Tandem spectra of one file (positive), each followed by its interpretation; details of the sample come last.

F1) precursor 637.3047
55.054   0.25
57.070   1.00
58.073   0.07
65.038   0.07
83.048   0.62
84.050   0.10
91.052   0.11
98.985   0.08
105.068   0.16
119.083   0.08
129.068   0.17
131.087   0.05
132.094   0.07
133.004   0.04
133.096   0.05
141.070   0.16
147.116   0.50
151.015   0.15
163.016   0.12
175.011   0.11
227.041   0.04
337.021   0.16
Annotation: Formula only (level 4): C23H46N6O13, [M+Na]+. Observed at 2.8 min.
Assigned peaks: 147.116 C11H15+ | 141.070 C11H9+ | 133.096 C5H13N2O2+ | 83.048 C5H7O+ | 65.038 C5H5+ | 57.070 C4H9+ | 55.054 C4H7+

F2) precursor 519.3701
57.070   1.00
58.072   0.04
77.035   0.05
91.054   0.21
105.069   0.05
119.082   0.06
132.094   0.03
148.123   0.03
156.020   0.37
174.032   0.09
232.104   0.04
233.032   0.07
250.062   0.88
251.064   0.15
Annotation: Not annotated. Observed at 2.9 min.

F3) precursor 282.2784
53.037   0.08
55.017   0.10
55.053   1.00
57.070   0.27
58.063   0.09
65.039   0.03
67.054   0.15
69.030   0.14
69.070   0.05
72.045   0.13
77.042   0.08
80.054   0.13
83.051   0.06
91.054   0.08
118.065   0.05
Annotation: Likely formula C18H35NO ([M+H]+, ion C18H36NO+). Confidence 0.93. Observed at 2.9 min.
Assigned peaks: 91.054 C7H7+ (loss of C11H29NO) | 72.045 C3H6NO+ | 69.070 C5H9+ | 67.054 C5H7+ | 57.070 C4H9+ | 55.053 C4H7+ | 55.017 C3H3O+ | 53.037 C4H5+

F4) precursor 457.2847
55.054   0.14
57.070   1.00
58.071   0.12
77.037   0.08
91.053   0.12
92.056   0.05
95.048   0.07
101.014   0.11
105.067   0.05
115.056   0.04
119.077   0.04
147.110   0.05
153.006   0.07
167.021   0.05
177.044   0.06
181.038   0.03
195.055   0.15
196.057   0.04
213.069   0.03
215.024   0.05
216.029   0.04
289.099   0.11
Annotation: Likely formula C28H41O3P ([M+H]+, ion C28H42O3P+). Likely class: Benzene and substituted derivatives. Confidence 0.90. Observed at 3.0 min.
Assigned peaks: 289.099 C16H18O3P+ (loss of C12H24) | 91.053 C7H7+ | 77.037 C6H5+ | 57.070 C4H9+ | 55.054 C4H7+

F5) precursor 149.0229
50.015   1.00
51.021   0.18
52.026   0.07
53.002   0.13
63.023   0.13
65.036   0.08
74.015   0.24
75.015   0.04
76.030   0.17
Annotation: Composition C8H5O3+; not identified further. Confidence 0.99. Observed at 3.0 min.
Assigned peaks: 63.023 C5H3+ (loss of C3H2O3) | 53.002 C3HO+ (loss of C5H4O2)

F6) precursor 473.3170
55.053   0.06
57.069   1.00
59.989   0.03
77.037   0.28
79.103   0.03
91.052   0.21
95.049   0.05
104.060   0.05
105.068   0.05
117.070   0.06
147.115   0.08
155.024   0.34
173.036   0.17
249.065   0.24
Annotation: Composition C29H46O3P+; not identified further. Likely class: Benzene and substituted derivatives. Confidence 0.98. Observed at 3.1 min.
Assigned peaks: 249.065 C13H14O3P+ | 173.036 C7H10O3P+ | 147.115 C11H15+ | 117.070 C9H9+ | 105.068 C8H9+ | 77.037 C6H5+ | 57.069 C4H9+ | 55.053 C4H7+

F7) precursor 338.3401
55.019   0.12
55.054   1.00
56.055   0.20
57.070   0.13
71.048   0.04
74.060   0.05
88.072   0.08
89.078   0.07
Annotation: Composition C22H44NO+; not identified further. Confidence 0.98. Observed at 3.1 min.
Assigned peaks: 74.060 C3H8NO+ | 57.070 C4H9+ | 55.054 C4H7+

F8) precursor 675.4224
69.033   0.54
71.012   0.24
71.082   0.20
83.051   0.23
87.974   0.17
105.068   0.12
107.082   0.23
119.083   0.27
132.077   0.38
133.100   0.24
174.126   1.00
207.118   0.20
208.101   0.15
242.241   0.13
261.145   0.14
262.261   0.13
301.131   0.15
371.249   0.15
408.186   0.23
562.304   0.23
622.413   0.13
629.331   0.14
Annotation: Unassigned. Observed at 3.1 min.

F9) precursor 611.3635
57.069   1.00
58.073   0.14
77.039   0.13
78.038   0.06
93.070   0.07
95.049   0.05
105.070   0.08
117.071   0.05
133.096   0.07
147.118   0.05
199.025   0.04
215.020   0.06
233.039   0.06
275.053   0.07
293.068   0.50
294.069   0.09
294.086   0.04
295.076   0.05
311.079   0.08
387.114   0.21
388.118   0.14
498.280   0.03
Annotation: Likely formula C40H51O3P ([M+H]+, ion C40H52O3P+). Likely class: Benzene and substituted derivatives. Confidence 0.95. Observed at 3.3 min.
Chance of each structure for C40H51O3P [M+H]+: CC(C)(C)c1ccc(OP(=O)(Oc2ccc(C(C)(C)C)cc2C(C)(C)C)c2ccc(-c3ccccc3)cc2)c(C(C)(C)C)c1 (0.07) | CC(C)(C)c1ccc(OP(Oc2ccccc2-c2ccccc2)Oc2ccc(C(C)(C)C)cc2C(C)(C)C)c(C(C)(C)C)c1 (in silico) (0.05) | CC(C)(C)c1ccc(OP(Oc2ccc(-c3ccccc3)cc2)Oc2ccc(C(C)(C)C)cc2C(C)(C)C)c(C(C)(C)C)c1 (in silico) (0.03) | something else (0.85)
Assigned peaks: 387.114 C24H20O3P+ | 311.079 C18H16O3P+ | 147.118 C11H15+ | 117.071 C9H9+ | 105.070 C8H9+ | 93.070 C7H9+ | 77.039 C6H5+ | 57.069 C4H9+

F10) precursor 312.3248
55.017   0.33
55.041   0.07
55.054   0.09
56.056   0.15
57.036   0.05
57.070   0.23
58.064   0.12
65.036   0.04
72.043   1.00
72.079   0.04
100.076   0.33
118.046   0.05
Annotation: Likely formula C20H41NO ([M+H]+, ion C20H42NO+). Likely class: Fatty Acyls. Confidence 0.91. Observed at 3.4 min.
Assigned peaks: 100.076 C5H10NO+ | 72.079 C4H10N+ | 72.043 C3H6NO+ | 58.064 C3H8N+ | 57.070 C4H9+ | 55.054 C4H7+ | 55.017 C3H3O+

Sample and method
Organism or sample type: Antarctic bacteria
Acquired on: Agilent QTOF
Preparation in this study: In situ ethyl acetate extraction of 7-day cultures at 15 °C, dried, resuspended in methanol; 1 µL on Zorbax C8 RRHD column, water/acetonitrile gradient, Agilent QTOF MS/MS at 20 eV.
Medium: ES
Dataset: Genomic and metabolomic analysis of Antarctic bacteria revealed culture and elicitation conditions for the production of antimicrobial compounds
